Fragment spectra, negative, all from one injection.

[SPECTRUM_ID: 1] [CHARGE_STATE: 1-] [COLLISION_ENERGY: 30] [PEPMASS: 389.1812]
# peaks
59.014   1000 C2H3O2- / 87.009   126 C3H3O3- / 98.070   42 / 99.045   63 C5H7O2-
Call: Composition C18H29O9-; not identified further. RT 11.0 min.

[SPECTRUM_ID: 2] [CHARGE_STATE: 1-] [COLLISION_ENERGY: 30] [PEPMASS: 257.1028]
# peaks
57.035   735 C3H5O- / 87.009   764 C3H3O3- / 97.873   415 / 153.092   731 C9H13O2- / 155.072   484 C8H11O3- / 197.082   594 C10H13O4-
257.106   1000 C12H17O6- precursor
Call: Composition C12H17O6-; not identified further. RT 11.0 min.

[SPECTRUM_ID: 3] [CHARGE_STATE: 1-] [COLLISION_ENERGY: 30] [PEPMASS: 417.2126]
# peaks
58.015   75 / 59.014   1000 C2H3O2- / 87.009   167 C3H3O3- / 87.045   114 C4H7O2- / 99.046   87 C5H7O2- / 113.062   144 C6H9O2-
118.892   80
Call: Composition C20H33O9-; not identified further. RT 11.0 min.

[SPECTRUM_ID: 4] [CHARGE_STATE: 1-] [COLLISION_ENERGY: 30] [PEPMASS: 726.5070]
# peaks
135.041   97 / 241.219   347 / 265.218   941 C17H29O2- / 267.235   185 / 279.234   405 / 281.250   417
305.248   1000 C20H33O2- / 306.254   100 / 503.338   97 / 726.512   225 C40H73NO8P- precursor
Call: Best ion formula, uncertain: C40H73NO8P-. RT 11.0 min.

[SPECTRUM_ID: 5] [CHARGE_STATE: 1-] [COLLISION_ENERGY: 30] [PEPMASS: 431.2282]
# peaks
57.035   224 C3H5O- / 59.014   1000 C2H3O2- / 61.988   150 / 87.009   508 C3H3O3- / 113.060   150 / 143.072   263 C7H11O3-
144.985   156 / 262.155   169 / 384.916   163 / 424.268   149
Call: Composition C21H35O9-; not identified further. RT 11.0 min.

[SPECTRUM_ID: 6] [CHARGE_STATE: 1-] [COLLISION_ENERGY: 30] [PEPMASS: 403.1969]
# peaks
59.014   1000 C2H3O2- / 86.112   146 / 87.009   256 C3H3O3- / 97.066   310 C6H9O- / 99.045   167 C5H7O2- / 113.061   297 C6H9O2-
141.187   137 / 143.906   130 / 209.045   144 C10H9O5- / 403.202   188 C19H31O9- precursor
Call: Composition C19H31O9-; not identified further. RT 11.0 min.

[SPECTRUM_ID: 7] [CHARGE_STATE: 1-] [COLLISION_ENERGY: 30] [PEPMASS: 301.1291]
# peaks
57.035   286 C3H5O- / 59.014   1000 C2H3O2- / 84.016   156 / 87.009   307 C3H3O3- / 99.045   224 C5H7O2- / 269.288   148
Call: Composition C14H21O7-; not identified further. RT 11.0 min.

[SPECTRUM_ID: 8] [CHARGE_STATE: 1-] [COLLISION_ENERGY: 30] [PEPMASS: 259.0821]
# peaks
57.035   223 C3H5O- / 59.014   783 C2H3O2- / 61.922   133 / 87.009   1000 C3H3O3- / 99.045   390 C5H7O2- / 111.874   153
143.071   258 C7H11O3- / 177.850   156 / 259.084   256 C11H15O7- precursor
Call: Composition C11H15O7-; not identified further. RT 11.0 min.

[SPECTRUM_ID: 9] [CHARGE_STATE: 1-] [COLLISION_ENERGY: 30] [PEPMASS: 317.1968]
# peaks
51.980   107 / 57.035   281 C3H5O- / 59.014   1000 C2H3O2- / 87.009   378 C3H3O3- / 87.046   137 C4H7O2- / 97.066   150 C6H9O-
99.045   646 C5H7O2- / 113.061   171 C6H9O2- / 123.163   122 / 141.016   119 / 143.072   152 C7H11O3- / 175.217   141
189.041   121 C7H9O6- / 235.975   142 / 238.170   143 / 317.198   363 C16H29O6- precursor
Call: Composition C16H29O6-; not identified further. RT 11.0 min.

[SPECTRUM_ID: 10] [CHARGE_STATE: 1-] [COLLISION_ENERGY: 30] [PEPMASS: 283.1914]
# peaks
57.034   307 C3H5O- / 81.035   244 C5H5O- / 83.050   333 C5H7O- / 122.912   219 / 201.026   198 / 239.199   212
283.193   1000 C16H27O4- precursor
Call: Composition C16H27O4-; not identified further. RT 11.0 min.

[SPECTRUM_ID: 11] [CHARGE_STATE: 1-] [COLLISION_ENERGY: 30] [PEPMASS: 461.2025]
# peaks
57.035   141 C3H5O- / 59.014   1000 C2H3O2- / 87.009   220 C3H3O3- / 97.066   264 C6H9O- / 113.060   162 C6H9O2- / 153.806   131
226.155   134
Call: Composition C21H33O11-; not identified further. RT 11.0 min.

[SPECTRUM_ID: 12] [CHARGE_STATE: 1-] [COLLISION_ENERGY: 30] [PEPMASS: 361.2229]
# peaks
51.940   165 / 57.035   182 C3H5O- / 59.014   1000 C2H3O2- / 73.030   156 C3H5O2- / 87.045   168 C4H7O2- / 97.067   159 C6H9O-
99.046   209 C5H7O2- / 161.036   122 / 168.876   128 / 257.103   132
Call: Composition C18H33O7-; not identified further. RT 11.0 min.

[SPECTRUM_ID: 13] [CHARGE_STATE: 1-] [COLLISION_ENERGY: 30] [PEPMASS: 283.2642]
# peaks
57.035   6 C3H5O- / 59.014   7 C2H3O2- / 83.050   9 C5H7O- / 99.045   10 C5H7O2- / 201.026   5 / 283.264   1000 C18H35O2- precursor
Call: Composition C18H35O2-; not identified further. Class: Fatty Acyls. Possibly formed in the source. RT 11.0 min.

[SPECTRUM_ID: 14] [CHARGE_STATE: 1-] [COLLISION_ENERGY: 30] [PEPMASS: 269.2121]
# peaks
72.993   171 C2HO3- / 76.082   100 / 99.045   142 C5H7O2- / 269.213   1000 C16H29O3- precursor
Call: Composition C16H29O3-; not identified further. RT 11.0 min.

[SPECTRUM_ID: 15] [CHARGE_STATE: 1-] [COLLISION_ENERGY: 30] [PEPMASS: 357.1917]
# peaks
59.014   1000 C2H3O2- / 87.009   729 C3H3O3- / 113.061   286 C6H9O2- / 143.071   526 C7H11O3- / 176.892   255 / 357.189   451 C18H29O7- precursor
Call: Composition C18H29O7-; not identified further. RT 11.0 min.

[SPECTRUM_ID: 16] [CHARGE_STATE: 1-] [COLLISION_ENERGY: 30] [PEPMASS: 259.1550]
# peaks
51.898   131 / 57.034   147 C3H5O- / 59.014   814 C2H3O2- / 87.008   1000 C3H3O3- / 99.045   281 C5H7O2- / 113.060   140 C6H9O2-
259.155   537 C13H23O5- precursor
Call: Composition C13H23O5-; not identified further. RT 11.0 min.

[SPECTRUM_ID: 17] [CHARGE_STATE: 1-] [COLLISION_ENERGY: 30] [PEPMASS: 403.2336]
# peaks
59.014   1000 C2H3O2- / 60.079   131 / 63.950   128 / 73.029   155 C3H5O2- / 97.065   305 C6H9O- / 112.093   126
113.061   304 C6H9O2- / 195.966   151 / 211.997   138 / 350.284   128
Call: Composition C20H35O8-; not identified further. RT 11.0 min.

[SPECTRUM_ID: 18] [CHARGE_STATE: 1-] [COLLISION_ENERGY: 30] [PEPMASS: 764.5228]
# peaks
140.012   63 C2H7NO4P- / 281.249   816 C18H33O2- / 281.285   54 C19H37O- / 282.252   39 / 303.233   1000 C20H31O2- / 303.275   53
304.238   51 / 305.250   67 / 362.255   42 / 478.295   58 C23H45NO7P- / 493.313   35 / 559.205   36
764.525   112 C43H75NO8P- precursor
Call: Head-group and chain ions give phosphatidylethanolamine: PE 18:1_20:4, C43H76NO8P, [M-H]-. Double-bond positions are not determined. RT 11.0 min.

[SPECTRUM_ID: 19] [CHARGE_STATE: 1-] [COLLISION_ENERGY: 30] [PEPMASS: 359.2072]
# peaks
57.034   87 C3H5O- / 59.014   1000 C2H3O2- / 72.927   89 / 78.106   90 / 87.009   205 C3H3O3- / 87.045   135 C4H7O2-
113.061   118 C6H9O2-
Call: Composition C18H31O7-; not identified further. RT 11.0 min.

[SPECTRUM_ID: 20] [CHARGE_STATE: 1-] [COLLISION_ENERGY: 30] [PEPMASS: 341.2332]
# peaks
59.014   740 C2H3O2- / 87.009   547 C3H3O3- / 112.986   289 / 163.087   318 / 341.233   1000 C19H33O5- precursor
Call: Composition C19H33O5-; not identified further. RT 11.0 min.

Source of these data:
Organism or sample type: Caenorhabditis elegans
MS platform: Thermo Orbitrap ID-X Tribrid
Sample metadata: method: negative mode lipidomics, C18; medium: NGM plates with OP50, 51 mM NaCl; genotype: osm-8(dr170) mutant; material: whole worms (day 1 adults); time: day 1 adult; chromatography: Reversed phase; Thermo Accucore Vanquish C18+ UHPLC (100 x 2.1mm, 1.5um)
Title: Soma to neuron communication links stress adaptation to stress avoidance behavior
